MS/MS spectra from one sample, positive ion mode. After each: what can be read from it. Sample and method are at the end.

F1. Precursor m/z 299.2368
mz[299.237]=55 = C21H31O+ precursor
mz[231.102]=27
mz[217.196]=20 = C16H25+ (C5H6O lost)
mz[161.132]=26 = C12H17+
mz[159.117]=25 = C12H15+
mz[151.112]=19 = C10H15O+
mz[147.118]=25 = C11H15+
mz[145.102]=22 = C11H13+
mz[135.117]=32 = C10H15+
mz[133.102]=33 = C10H13+
mz[131.086]=25 = C10H11+
mz[121.101]=39 = C9H13+
mz[119.086]=32 = C9H11+
mz[109.101]=46 = C8H13+
mz[107.086]=26 = C8H11+
mz[107.050]=23 = C7H7O+
mz[105.070]=25 = C8H9+
mz[95.086]=87 = C7H11+
mz[95.049]=22 = C6H7O+
mz[93.070]=35 = C7H9+
mz[91.054]=20 = C7H7+
mz[89.060]=33
mz[83.086]=29 = C6H11+
mz[81.070]=96 = C6H9+
mz[81.034]=100 = C5H5O+
mz[79.054]=33 = C6H7+
mz[69.070]=24 = C5H9+
mz[67.055]=81 = C5H7+
ID: The ion is C21H31O+. Confidence 0.99. Retention time: 4.8 min.

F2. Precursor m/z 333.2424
mz[315.232]=33 = C21H31O2+ (H2O lost)
mz[219.138]=31
mz[177.128]=27 = C12H17O+
mz[135.117]=48 = C10H15+
mz[133.102]=41 = C10H13+
mz[131.086]=35 = C10H11+
mz[125.097]=55 = C8H13O+
mz[121.102]=44 = C9H13+
mz[121.065]=42
mz[119.086]=34 = C9H11+
mz[109.101]=40 = C8H13+
mz[107.086]=38 = C8H11+
mz[105.070]=30 = C8H9+
mz[99.081]=39 = C6H11O+
mz[95.086]=61 = C7H11+
mz[95.049]=33 = C6H7O+
mz[93.070]=41 = C7H9+
mz[91.054]=34 = C7H7+
mz[85.029]=72
mz[83.086]=27 = C6H11+
mz[81.070]=76 = C6H9+
mz[81.034]=100 = C5H5O+
mz[79.054]=42 = C6H7+
mz[71.086]=64 = C5H11+
mz[69.070]=31 = C5H9+
mz[67.055]=76 = C5H7+
mz[55.055]=33 = C4H7+
mz[55.018]=36
ID: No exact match. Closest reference: FA 18:4 ([M+H]+ 277.2162), shifted by +56.0262 (+C3H4O). Ion C21H33O3+, neutral C21H32O3. The scaffold is a hypothesis. Retention time: 4.9 min.

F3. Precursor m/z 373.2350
mz[373.235]=100 = C21H34NaO4+ precursor
mz[357.279]=3
mz[315.230]=12 = C19H32NaO2+ (C2H2O2 lost)
mz[314.217]=11
mz[313.214]=41 = C19H30NaO2+ (C2H4O2 lost)
mz[301.253]=1
mz[175.148]=1
mz[161.133]=1
mz[149.133]=1
mz[147.117]=1
mz[145.101]=1
mz[135.117]=2 = C10H15+
mz[133.101]=2 = C10H13+
mz[123.117]=2 = C9H15+
mz[121.101]=2 = C9H13+
mz[109.101]=2 = C8H13+
mz[107.086]=2 = C8H11+
mz[105.070]=1
mz[95.086]=5 = C7H11+
mz[93.070]=2
mz[90.977]=1
mz[85.029]=1
mz[83.086]=1
mz[83.011]=2 = C2H4NaO2+
mz[81.070]=5 = C6H9+
mz[81.034]=1
mz[69.070]=1
mz[67.055]=3 = C5H7+
ID: Likely formula C21H34O4 ([M+Na]+, ion C21H34NaO4+). Confidence 0.98. Retention time: 4.9 min.

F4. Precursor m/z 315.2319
mz[315.232]=19 = C21H31O2+ precursor
mz[247.206]=9 = C17H27O+ (C4H4O lost)
mz[159.117]=6 = C12H15+
mz[147.117]=28 = C11H15+
mz[145.101]=6 = C11H13+
mz[135.117]=5 = C10H15+
mz[133.102]=11 = C10H13+
mz[131.086]=6 = C10H11+
mz[121.102]=5 = C9H13+
mz[119.086]=7 = C9H11+
mz[117.070]=5 = C9H9+
mz[113.060]=8 = C6H9O2+
mz[109.101]=9 = C8H13+
mz[107.086]=7 = C8H11+
mz[107.049]=9 = C7H7O+
mz[105.070]=10 = C8H9+
mz[99.081]=75 = C6H11O+
mz[95.086]=8 = C7H11+
mz[95.049]=10 = C6H7O+
mz[93.070]=8 = C7H9+
mz[91.054]=17 = C7H7+
mz[83.086]=11 = C6H11+
mz[81.070]=13 = C6H9+
mz[81.034]=30 = C5H5O+
mz[79.054]=8 = C6H7+
mz[71.086]=100 = C5H11+
mz[67.055]=13 = C5H7+
mz[55.055]=5 = C4H7+
ID: The ion is C21H31O2+. Confidence 0.98. May be an in-source fragment of F2. Retention time: 4.9 min.

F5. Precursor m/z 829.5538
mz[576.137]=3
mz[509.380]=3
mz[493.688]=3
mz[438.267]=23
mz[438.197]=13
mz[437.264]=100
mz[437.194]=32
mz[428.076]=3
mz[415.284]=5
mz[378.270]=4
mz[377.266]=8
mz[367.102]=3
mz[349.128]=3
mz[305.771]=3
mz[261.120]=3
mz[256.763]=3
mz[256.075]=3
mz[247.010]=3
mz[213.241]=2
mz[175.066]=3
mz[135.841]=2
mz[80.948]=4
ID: Unassigned. Retention time: 5.0 min.

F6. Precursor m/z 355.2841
mz[337.274]=27 = C21H37O3+ (H2O lost)
mz[319.263]=30 = C21H35O2+ (2 H2O lost)
mz[277.253]=38
mz[215.179]=24
mz[195.138]=30
mz[161.132]=30 = C12H17+
mz[159.117]=33 = C12H15+
mz[151.112]=39 = C10H15O+
mz[149.133]=54 = C11H17+
mz[147.117]=34 = C11H15+
mz[145.101]=27 = C11H13+
mz[135.117]=90 = C10H15+
mz[133.101]=57 = C10H13+
mz[121.101]=68 = C9H13+
mz[119.086]=28 = C9H11+
mz[111.081]=38 = C7H11O+
mz[109.101]=50 = C8H13+
mz[107.086]=57 = C8H11+
mz[105.070]=25 = C8H9+
mz[99.081]=45 = C6H11O+
mz[97.065]=37 = C6H9O+
mz[95.086]=74 = C7H11+
mz[93.070]=65 = C7H9+
mz[81.070]=100 = C6H9+
mz[79.054]=35
mz[71.086]=57
mz[69.070]=32
mz[67.055]=69 = C5H7+
ID: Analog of PGE1 alcohol (CCCCCC(O)C=CC1C(O)CC(=O)C1CCCCCCCO); mass difference +14.0157, +CH2. Likely C21H38O4, observed as [M+H]+. The link is tentative. Retention time: 5.0 min.

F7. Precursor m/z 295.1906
mz[277.237]=16
mz[277.217]=16
mz[254.285]=15
mz[232.928]=13
mz[158.964]=40
mz[151.097]=52 = C6H15O4+
mz[135.117]=13 = C10H15+
mz[133.086]=22
mz[133.065]=17 = C9H9O+
mz[121.101]=16 = C9H13+
mz[119.086]=20 = C9H11+
mz[109.101]=13 = C8H13+
mz[107.086]=19 = C8H11+
mz[97.101]=28 = C7H13+
mz[95.086]=29 = C7H11+
mz[93.070]=19 = C7H9+
mz[90.977]=65
mz[89.060]=100
mz[85.101]=29 = C6H13+
mz[83.086]=32 = C6H11+
mz[81.070]=27 = C6H9+
mz[81.034]=26 = C5H5O+
mz[79.054]=15 = C6H7+
mz[71.086]=42 = C5H11+
mz[69.070]=27 = C5H9+
mz[67.055]=25 = C5H7+
mz[57.070]=34 = C4H9+
mz[55.055]=13 = C4H7+
ID: Likely formula C17H26O4 ([M+H]+, ion C17H27O4+). Confidence 0.92. Retention time: 5.0 min.

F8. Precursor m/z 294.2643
mz[277.237]=26 = C15H33O4+ (NH3 lost)
mz[277.216]=16
mz[158.964]=27
mz[157.050]=6
mz[151.097]=60 = C6H15O4+
mz[147.117]=6 = C11H15+
mz[135.117]=13 = C10H15+
mz[133.102]=8 = C10H13+
mz[133.086]=20
mz[123.081]=9 = C8H11O+
mz[121.102]=10 = C9H13+
mz[109.101]=15 = C8H13+
mz[107.086]=11 = C8H11+
mz[95.086]=17 = C7H11+
mz[95.049]=10 = C6H7O+
mz[93.070]=11 = C7H9+
mz[90.977]=71
mz[89.060]=100
mz[85.101]=23 = C6H13+
mz[83.086]=16 = C6H11+
mz[81.070]=26 = C6H9+
mz[81.034]=11 = C5H5O+
mz[79.054]=9 = C6H7+
mz[71.086]=48 = C5H11+
mz[69.070]=16 = C5H9+
mz[67.055]=12 = C5H7+
mz[57.070]=28 = C4H9+
mz[55.055]=7 = C4H7+
ID: Likely formula C15H32O4 ([M+NH4]+, ion C15H36NO4+). Class: Organooxygen compounds. Confidence 0.94. Retention time: 5.1 min.
Ranked candidates for C15H32O4 [M+NH4]+: 2-[2-(2-nonoxyethoxy)ethoxy]ethanol, CCCCCCCCCOCCOCCOCCO: 0.49; 2-[2-[2-(7-methyloctoxy)ethoxy]ethoxy]ethanol, CC(C)CCCCCCOCCOCCOCCO: 0.04; 2-[2-[2-(6-methyloctoxy)ethoxy]ethoxy]ethanol, CCC(C)CCCCCOCCOCCOCCO: 0.04; something else: 0.43

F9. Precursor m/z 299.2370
mz[299.237]=52 = C21H31O+ precursor
mz[217.195]=24 = C16H25+ (C5H6O lost)
mz[202.135]=28 = C14H18O+•
mz[187.149]=22 = C14H19+
mz[161.133]=23 = C12H17+
mz[159.117]=20 = C12H15+
mz[147.117]=23 = C11H15+
mz[135.117]=33 = C10H15+
mz[133.102]=23 = C10H13+
mz[131.086]=27 = C10H11+
mz[121.101]=37 = C9H13+
mz[119.086]=29 = C9H11+
mz[109.101]=30 = C8H13+
mz[107.086]=35 = C8H11+
mz[107.049]=31 = C7H7O+
mz[105.070]=23 = C8H9+
mz[95.086]=68 = C7H11+
mz[95.049]=62 = C6H7O+
mz[93.070]=59 = C7H9+
mz[91.054]=32 = C7H7+
mz[89.060]=46
mz[83.086]=25 = C6H11+
mz[81.070]=98 = C6H9+
mz[81.034]=96 = C5H5O+
mz[79.054]=39 = C6H7+
mz[69.070]=24 = C5H9+
mz[67.055]=100 = C5H7+
mz[57.070]=24 = C4H9+
ID: The ion is C21H31O+. Confidence 0.99. Retention time: 5.3 min.

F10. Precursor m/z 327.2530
mz[293.211]=10 = C18H29O3+ (CH6O lost)
mz[275.200]=8 = C18H27O2+ (CH8O2 lost)
mz[161.060]=15
mz[151.112]=8 = C10H15O+
mz[149.133]=20 = C11H17+
mz[135.117]=36 = C10H15+
mz[133.101]=15 = C10H13+
mz[131.050]=13 = C9H7O+
mz[125.096]=10 = C8H13O+
mz[123.117]=16 = C9H15+
mz[121.101]=27 = C9H13+
mz[109.101]=49 = C8H13+
mz[107.086]=33 = C8H11+
mz[105.070]=12 = C8H9+
mz[98.984]=7
mz[97.101]=13 = C7H13+
mz[96.089]=10
mz[95.086]=100 = C7H11+
mz[93.070]=49 = C7H9+
mz[91.054]=10 = C7H7+
mz[85.065]=9 = C5H9O+
mz[83.086]=22 = C6H11+
mz[81.070]=89 = C6H9+
mz[79.054]=26 = C6H7+
mz[71.049]=14 = C4H7O+
mz[69.070]=17 = C5H9+
mz[67.055]=69 = C5H7+
mz[55.055]=16 = C4H7+
ID: Likely formula C19H34O4 ([M+H]+, ion C19H35O4+). Class: Fatty Acyls. Confidence 0.81. Retention time: 5.3 min.

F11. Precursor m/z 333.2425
mz[333.242]=25 = C21H33O3+ precursor
mz[315.232]=20 = C21H31O2+ (H2O lost)
mz[219.138]=60 = C14H19O2+
mz[191.143]=16 = C13H19O+
mz[173.133]=20 = C13H17+
mz[157.101]=15 = C12H13+
mz[135.117]=15 = C10H15+
mz[133.102]=25 = C10H13+
mz[131.086]=22 = C10H11+
mz[128.954]=19
mz[121.101]=22 = C9H13+
mz[121.065]=14 = C8H9O+
mz[119.086]=33 = C9H11+
mz[109.101]=18 = C8H13+
mz[107.086]=20 = C8H11+
mz[107.049]=19 = C7H7O+
mz[105.070]=16 = C8H9+
mz[99.080]=53 = C6H11O+
mz[97.065]=19 = C6H9O+
mz[95.086]=40 = C7H11+
mz[95.049]=29 = C6H7O+
mz[93.070]=26 = C7H9+
mz[83.086]=22 = C6H11+
mz[81.070]=47 = C6H9+
mz[81.034]=100 = C5H5O+
mz[79.054]=16 = C6H7+
mz[71.086]=88 = C5H11+
mz[67.055]=33 = C5H7+
ID: The ion is C21H33O3+. Confidence 0.98. Retention time: 5.3 min.

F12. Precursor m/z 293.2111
mz[293.211]=9 = C18H29O3+ precursor
mz[275.201]=5 = C18H27O2+ (H2O lost)
mz[226.951]=6
mz[219.175]=4
mz[158.964]=22
mz[137.060]=4
mz[125.096]=6 = C8H13O+
mz[121.101]=8 = C9H13+
mz[119.086]=4
mz[113.060]=4 = C6H9O2+
mz[109.101]=5 = C8H13+
mz[107.086]=8 = C8H11+
mz[99.081]=4 = C6H11O+
mz[97.101]=5 = C7H13+
mz[95.086]=10 = C7H11+
mz[93.070]=11 = C7H9+
mz[91.054]=5 = C7H7+
mz[90.977]=61
mz[83.086]=6 = C6H11+
mz[82.037]=5
mz[81.070]=13 = C6H9+
mz[81.034]=100 = C5H5O+
mz[80.948]=4
mz[79.054]=4 = C6H7+
mz[71.086]=6 = C5H11+
mz[67.055]=7 = C5H7+
mz[57.070]=4 = C4H9+
mz[55.055]=4
ID: The ion is C18H29O3+. Confidence 0.99. Retention time: 5.3 min.

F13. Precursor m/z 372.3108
mz[319.263]=24 = C21H35O2+ (2 H2O + NH3 lost)
mz[301.252]=36 = C21H33O+ (H9NO3 lost)
mz[267.163]=28
mz[177.128]=35 = C12H17O+
mz[163.148]=21 = C12H19+
mz[149.133]=27 = C11H17+
mz[135.117]=32 = C10H15+
mz[133.102]=33 = C10H13+
mz[131.086]=29 = C10H11+
mz[123.117]=19 = C9H15+
mz[121.101]=52 = C9H13+
mz[119.086]=25 = C9H11+
mz[109.101]=55 = C8H13+
mz[107.086]=41 = C8H11+
mz[105.070]=25 = C8H9+
mz[99.081]=41 = C6H11O+
mz[95.086]=100 = C7H11+
mz[95.049]=22 = C6H7O+
mz[93.070]=39 = C7H9+
mz[91.054]=21 = C7H7+
mz[90.977]=51
mz[83.086]=35 = C6H11+
mz[81.070]=97 = C6H9+
mz[81.034]=67 = C5H5O+
mz[79.054]=25 = C6H7+
mz[71.086]=52 = C5H11+
mz[69.070]=24 = C5H9+
mz[67.055]=57 = C5H7+
ID: The ion is C21H42NO4+. Confidence 0.99. Retention time: 5.3 min.

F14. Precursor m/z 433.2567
mz[433.256]=100 = C23H38NaO6+ precursor
mz[375.251]=1 = C21H36NaO4+ (C2H2O2 lost)
mz[374.240]=2
mz[373.235]=5 = C21H34NaO4+ (C2H4O2 lost)
mz[356.227]=2
mz[355.224]=5 = C21H32NaO3+ (C2H6O3 lost)
mz[346.170]=3
mz[345.167]=15 = C18H26NaO5+ (C5H12O lost)
mz[332.229]=2
mz[331.224]=10 = C19H32NaO3+
mz[305.136]=3 = C15H22NaO5+
mz[304.165]=2 = C16H25NaO4+•
mz[221.079]=2 = C10H14NaO4+
mz[175.133]=2 = C9H19O3+
mz[165.091]=1 = C10H13O2+
mz[146.064]=2
mz[145.061]=2
mz[125.021]=2 = C4H6NaO3+
mz[120.089]=2
mz[119.086]=7 = C9H11+
mz[117.091]=2 = C6H13O2+
mz[106.050]=2
mz[95.086]=3 = C7H11+
mz[91.890]=2
mz[91.887]=2
mz[90.977]=2
mz[67.055]=1 = C5H7+
mz[59.050]=9 = C3H7O+
ID: Likely formula C23H38O6 ([M+Na]+, ion C23H38NaO6+). Confidence 0.92. Retention time: 5.4 min.

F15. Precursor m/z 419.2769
mz[419.277]=100 = C23H40NaO5+ precursor
mz[360.259]=2
mz[359.256]=10 = C21H36NaO3+ (C2H4O2 lost)
mz[341.245]=1 = C21H34NaO2+ (C2H6O3 lost)
mz[318.249]=1
mz[317.245]=3 = C19H34NaO2+
mz[125.021]=1 = C4H6NaO3+
mz[90.977]=1
ID: Likely formula C23H40O5 ([M+Na]+, ion C23H40NaO5+). Confidence 0.97. Retention time: 5.5 min.
Ranked candidates for C23H40O5 [M+Na]+: CCCCCC=CCC=CCCCCCCCC(=O)C(O)C(O)COC(C)=O: 0.04; C=CCCCCCCCC(OC(C)=O)C1CC(OC(C)=O)C(CCCCC)O1: 0.03; CC(=O)OCC(O)CC(=O)CCCCCCCC=CCC=CCCCCCO (in silico): 0.03; something else: 0.90

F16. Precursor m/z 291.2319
mz[291.232]=12 = C19H31O2+ precursor
mz[217.194]=2
mz[174.936]=2
mz[169.086]=3
mz[156.949]=2
mz[135.117]=3
mz[125.932]=2
mz[121.102]=4 = C9H13+
mz[119.086]=3
mz[114.063]=5
mz[113.060]=100 = C6H9O2+
mz[109.101]=8 = C8H13+
mz[107.086]=6 = C8H11+
mz[105.070]=3
mz[95.086]=10 = C7H11+
mz[95.049]=19 = C6H7O+
mz[93.070]=6 = C7H9+
mz[90.977]=5
mz[87.044]=11 = C4H7O2+
mz[83.086]=3
mz[81.070]=11 = C6H9+
mz[81.034]=7 = C5H5O+
mz[79.054]=3
mz[69.070]=3
mz[69.034]=3
mz[67.055]=12 = C5H7+
mz[55.055]=4 = C4H7+
mz[55.018]=5 = C3H3O+
ID: The ion is C19H31O2+. Confidence 1.00. Retention time: 5.5 min.

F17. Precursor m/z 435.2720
mz[435.273]=10 = C23H40NaO6+ precursor
mz[417.262]=4
mz[377.268]=4
mz[375.252]=5 = C21H36NaO4+ (C2H4O2 lost)
mz[348.186]=7
mz[347.183]=30 = C18H28NaO5+ (C5H12O lost)
mz[333.240]=2
mz[308.155]=17
mz[307.152]=100 = C15H24NaO5+
mz[306.180]=5
mz[295.153]=5 = C14H24NaO5+
mz[266.149]=3
mz[251.126]=2
mz[247.131]=3
mz[224.103]=3
mz[209.079]=2
mz[205.120]=6 = C11H18NaO2+
mz[195.063]=24 = C8H12NaO4+
mz[193.121]=3
mz[182.055]=28
mz[165.052]=6 = C7H10NaO3+
mz[149.024]=2
mz[139.037]=2
mz[125.021]=9 = C4H6NaO3+
mz[123.042]=2
mz[122.034]=7
mz[119.086]=3
mz[95.086]=3
ID: Likely formula C23H40O6 ([M+Na]+, ion C23H40NaO6+). Confidence 0.92. Retention time: 5.6 min.

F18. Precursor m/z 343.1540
mz[299.201]=4
mz[267.175]=4
mz[164.079]=12
mz[163.075]=100 = C10H11O2+
mz[106.037]=5
mz[105.034]=63 = C7H5O+
ID: The ion is C20H23O5+. Class: Benzene and substituted derivatives. Confidence 1.00. Retention time: 5.6 min.

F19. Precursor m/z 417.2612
mz[417.261]=100 = C23H38NaO5+ precursor
mz[359.256]=2 = C21H36NaO3+ (C2H2O2 lost)
mz[358.244]=3
mz[357.240]=12 = C21H34NaO3+ (C2H4O2 lost)
mz[349.236]=1 = C19H34NaO4+ (C4H4O lost)
mz[340.232]=1
mz[339.230]=5 = C21H32NaO2+ (C2H6O3 lost)
mz[317.246]=1 = C19H34NaO2+
mz[316.233]=3
mz[315.230]=10 = C19H32NaO2+
mz[125.021]=2 = C4H6NaO3+
mz[121.101]=1 = C9H13+
mz[109.101]=1 = C8H13+
mz[97.101]=1 = C7H13+
mz[95.086]=2 = C7H11+
mz[83.086]=1 = C6H11+
mz[81.070]=1 = C6H9+
mz[81.034]=1 = C5H5O+
mz[71.086]=1 = C5H11+
mz[69.070]=1 = C5H9+
ID: Likely formula C23H38O5 ([M+Na]+, ion C23H38NaO5+). Confidence 0.96. Retention time: 5.6 min.

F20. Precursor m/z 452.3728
mz[358.283]=4
mz[357.279]=13
mz[175.148]=2
mz[175.116]=8
mz[174.113]=100 = C8H16NO3+
mz[152.071]=5
mz[146.118]=17
mz[135.117]=4 = C10H15+
mz[133.086]=2
mz[129.111]=3
mz[128.107]=63 = C7H14NO+
mz[123.117]=2 = C9H15+
mz[119.086]=4
mz[118.050]=22
mz[115.037]=6
mz[109.101]=3 = C8H13+
mz[107.086]=2 = C8H11+
mz[105.070]=4
mz[100.112]=2
mz[95.086]=5 = C7H11+
mz[89.060]=4
mz[86.097]=14 = C5H12N+
mz[83.086]=3 = C6H11+
mz[81.070]=5 = C6H9+
mz[67.055]=3
mz[59.050]=2
ID: Level 3: related to FA 19:1 amide of leucine, with +C2H2O (+42.0106 Da). So [M+H]+ of C27H49NO4. The formula is firmer than the structure. Retention time: 5.7 min.

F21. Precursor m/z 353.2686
mz[336.262]=27
mz[335.258]=100 = C21H35O3+ (H2O lost)
mz[317.247]=95 = C21H33O2+ (2 H2O lost)
mz[289.252]=23 = C20H33O+ (CH2O2 + H2O lost)
mz[175.149]=23
mz[165.128]=83 = C11H17O+
mz[147.117]=22 = C11H15+
mz[145.101]=23 = C11H13+
mz[135.117]=26 = C10H15+
mz[133.101]=38 = C10H13+
mz[123.117]=23 = C9H15+
mz[121.102]=35 = C9H13+
mz[119.086]=32 = C9H11+
mz[109.101]=41 = C8H13+
mz[107.086]=23 = C8H11+
mz[105.070]=26 = C8H9+
mz[99.081]=24 = C6H11O+
mz[97.065]=24 = C6H9O+
mz[95.086]=93 = C7H11+
mz[93.070]=23 = C7H9+
mz[91.054]=21 = C7H7+
mz[83.086]=38 = C6H11+
mz[81.070]=78 = C6H9+
mz[79.054]=21 = C6H7+
mz[71.086]=70 = C5H11+
mz[69.070]=38 = C5H9+
mz[67.055]=36 = C5H7+
mz[57.070]=28 = C4H9+
ID: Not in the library, but it fragments like FA 18:2;O offset by +56.0262 = +C3H4O. Likely C21H36O4, observed as [M+H]+. Treat the relationship as a lead only. Retention time: 5.7 min.

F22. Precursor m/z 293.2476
mz[293.247]=38 = C19H33O2+ precursor
mz[277.216]=19 = C18H29O2+ (CH4 lost)
mz[158.964]=14
mz[135.117]=26 = C10H15+
mz[133.102]=26 = C10H13+
mz[123.117]=17 = C9H15+
mz[121.101]=33 = C9H13+
mz[119.086]=19 = C9H11+
mz[113.060]=100 = C6H9O2+
mz[109.101]=29 = C8H13+
mz[107.086]=27 = C8H11+
mz[105.070]=12 = C8H9+
mz[97.101]=17 = C7H13+
mz[95.086]=87 = C7H11+
mz[95.049]=28 = C6H7O+
mz[93.070]=43 = C7H9+
mz[90.977]=17
mz[87.044]=52 = C4H7O2+
mz[83.086]=22 = C6H11+
mz[83.049]=13 = C5H7O+
mz[81.070]=100 = C6H9+
mz[81.034]=39 = C5H5O+
mz[79.054]=25 = C6H7+
mz[71.086]=12 = C5H11+
mz[69.070]=30 = C5H9+
mz[69.034]=15 = C4H5O+
mz[67.055]=56 = C5H7+
mz[55.055]=26 = C4H7+
ID: The ion is C19H33O2+. Confidence 1.00. Retention time: 5.8 min.
Ranked candidates for C19H32O2 [M+H]+: 1-hydroxynonadeca-2,5,10-trien-4-one, CCCCCCCCC=CCCCC=CC(=O)C=CCO: 0.08; something else: 0.92

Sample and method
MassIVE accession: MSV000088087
